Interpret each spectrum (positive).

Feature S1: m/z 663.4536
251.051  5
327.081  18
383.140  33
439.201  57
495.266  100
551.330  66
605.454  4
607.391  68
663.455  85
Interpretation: Level 2: Tris(2,4-di-tert-butylphenyl)phosphate | C42H63O4P | [M+H]+ | CC(C)(C)c1cc(C(C)(C)C)ccc1OP(=O)(Oc1ccc(C(C)(C)C)cc1C(C)(C)C)Oc1ccc(C(C)(C)C)cc1C(C)(C)C. tR 37.1 min.
Annotated peaks: 663.455: C42H64O4P+ precursor; 607.391: C38H56O4P+ loss of C4H8; 551.330: C34H48O4P+; 495.266: C30H40O4P+; 439.201: C26H32O4P+; 383.140: C22H24O4P+

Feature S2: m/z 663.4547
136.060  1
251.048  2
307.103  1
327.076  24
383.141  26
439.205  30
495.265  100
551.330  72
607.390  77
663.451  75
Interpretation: Tris(2,4-di-tert-butylphenyl)phosphate, C42H63O4P, [M+H]+, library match (level 2). SMILES CC(C)(C)c1cc(C(C)(C)C)ccc1OP(=O)(Oc1ccc(C(C)(C)C)cc1C(C)(C)C)Oc1ccc(C(C)(C)C)cc1C(C)(C)C. tR 37.2 min.
Annotated peaks: 663.451: C42H64O4P+ precursor; 607.390: C38H56O4P+ loss of C4H8; 551.330: C34H48O4P+; 495.265: C30H40O4P+; 439.205: C26H32O4P+; 383.141: C22H24O4P+

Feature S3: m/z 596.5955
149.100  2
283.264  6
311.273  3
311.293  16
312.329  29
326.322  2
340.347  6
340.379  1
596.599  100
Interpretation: The ion is C38H78NO3+. Estimated probability 0.99. tR 37.3 min.
Structure candidates for C38H77NO3 [M+H]+, most likely first: 2-[hexadecyl(2-hydroxyethyl)amino]ethyl octadecanoate, CCCCCCCCCCCCCCCCCC(=O)OCCN(CCO)CCCCCCCCCCCCCCCC 0.12; something else 0.88
Annotated peaks: 596.599: C38H78NO3+ precursor; 312.329: C20H42NO+; 311.293: C20H39O2+; 283.264: C18H35O2+

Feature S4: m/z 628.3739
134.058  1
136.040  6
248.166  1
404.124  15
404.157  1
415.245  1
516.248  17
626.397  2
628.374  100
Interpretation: [M+H]+, C38H49N3O5, C(CCC)C(CC)COc1ccc(-c2nc(-c3ccc(OC)cc3)nc(-c3ccc(OCC(CC)CCCC)cc3O)n2)c(O)c1, Bemotrizinol [level 2]. tR 37.3 min.
Annotated peaks: 628.374: C38H50N3O5+ precursor; 516.248: C30H34N3O5+; 404.124: C22H18N3O5+; 248.166: C15H22NO2+; 136.040: C7H6NO2+

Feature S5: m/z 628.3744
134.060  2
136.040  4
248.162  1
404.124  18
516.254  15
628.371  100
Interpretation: Neutral formula C38H49N3O5 ([M+H]+); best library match Bemotrizinol, SMILES CCCCC(CC)COc1ccc(-c2nc(-c3ccc(OC)cc3)nc(-c3ccc(OCC(CC)CCCC)cc3O)n2)c(O)c1. tR 37.5 min.
Annotated peaks: 628.371: C38H50N3O5+ precursor; 516.254: C30H34N3O5+; 404.124: C22H18N3O5+; 248.162: C10H22N3O4+; 136.040: C7H6NO2+; 134.060: C8H8NO+

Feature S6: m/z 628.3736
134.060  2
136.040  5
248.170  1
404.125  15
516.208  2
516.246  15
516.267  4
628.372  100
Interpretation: [M+H]+, C38H49N3O5, c1(-c2nc(-c3ccc(OCC(CC)CCCC)cc3O)nc(-c3ccc(OCC(CC)CCCC)cc3O)n2)ccc(OC)cc1, Bemotrizinol [level 2] Regioisomers cannot be ruled out by MS2. tR 37.5 min.
Annotated peaks: 628.372: C38H50N3O5+ precursor; 404.125: C22H18N3O5+; 136.040: C7H6NO2+; 134.060: C8H8NO+

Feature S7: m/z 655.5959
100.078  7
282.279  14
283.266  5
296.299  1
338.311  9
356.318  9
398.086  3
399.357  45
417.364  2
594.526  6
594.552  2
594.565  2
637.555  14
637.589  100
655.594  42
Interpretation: C39H79N2O5+; most likely C39H78N2O5 as [M+H]+. No structure assigned. Estimated probability 0.97. tR 37.7 min.
Structure candidates for C39H78N2O5 [M+H]+, most likely first: CCCCCCCCCCCCCCCC(=O)N(CCO)CC(O)CN(CCO)C(=O)CCCCCCCCCCCCCCC 0.47; CCCCCCCCCCCCCCCC(=O)N(CCO)C(C(C)O)N(CCO)C(=O)CCCCCCCCCCCCCCC 0.13; something else 0.40
Annotated peaks: 655.594: C39H79N2O5+ precursor; 637.589: C39H77N2O4+ loss of H2O; 399.357: C23H47N2O3+; 356.318: C21H42NO3+; 283.266: C18H35O2+; 282.279: C18H36NO+

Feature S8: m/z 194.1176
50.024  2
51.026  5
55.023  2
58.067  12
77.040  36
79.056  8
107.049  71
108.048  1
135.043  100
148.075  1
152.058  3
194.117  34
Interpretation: The ion is C11H16NO2+. Estimated probability 1.00. tR 40.0 min.
Structure candidates, most likely first: (4-carboxyphenyl)methyl-trimethylazanium, C[N+](C)(C)Cc1ccc(C(=O)O)cc1 as [M]+ 0.14; 2-phenyl-2-(trimethylazaniumyl)acetate, C[N+](C)(C)C(C(=O)[O-])c1ccccc1 as [M+H]+ 0.03; C[N+](C)(C)CC(=O)c1ccc(O)cc1 as [M]+ (in silico) 0.03; something else 0.80
Annotated peaks: 194.117: C11H16NO2+ precursor; 135.043: C8H7O2+ loss of C3H9N; 107.049: C7H7O+ loss of C4H9NO

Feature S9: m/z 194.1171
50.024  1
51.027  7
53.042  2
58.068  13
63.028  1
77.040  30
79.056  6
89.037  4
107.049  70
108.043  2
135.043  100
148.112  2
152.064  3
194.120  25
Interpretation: The ion is C11H16NO2+. Estimated probability 1.00. tR 40.0 min.
Annotated peaks: 194.120: C11H16NO2+ precursor; 135.043: C8H7O2+ loss of C3H9N; 107.049: C7H7O+ loss of C4H9NO

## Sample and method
Source given for the study: vinegar
MS platform: Agilent 5977B,  TripleTOF5600
Material: commercial vinegar
Data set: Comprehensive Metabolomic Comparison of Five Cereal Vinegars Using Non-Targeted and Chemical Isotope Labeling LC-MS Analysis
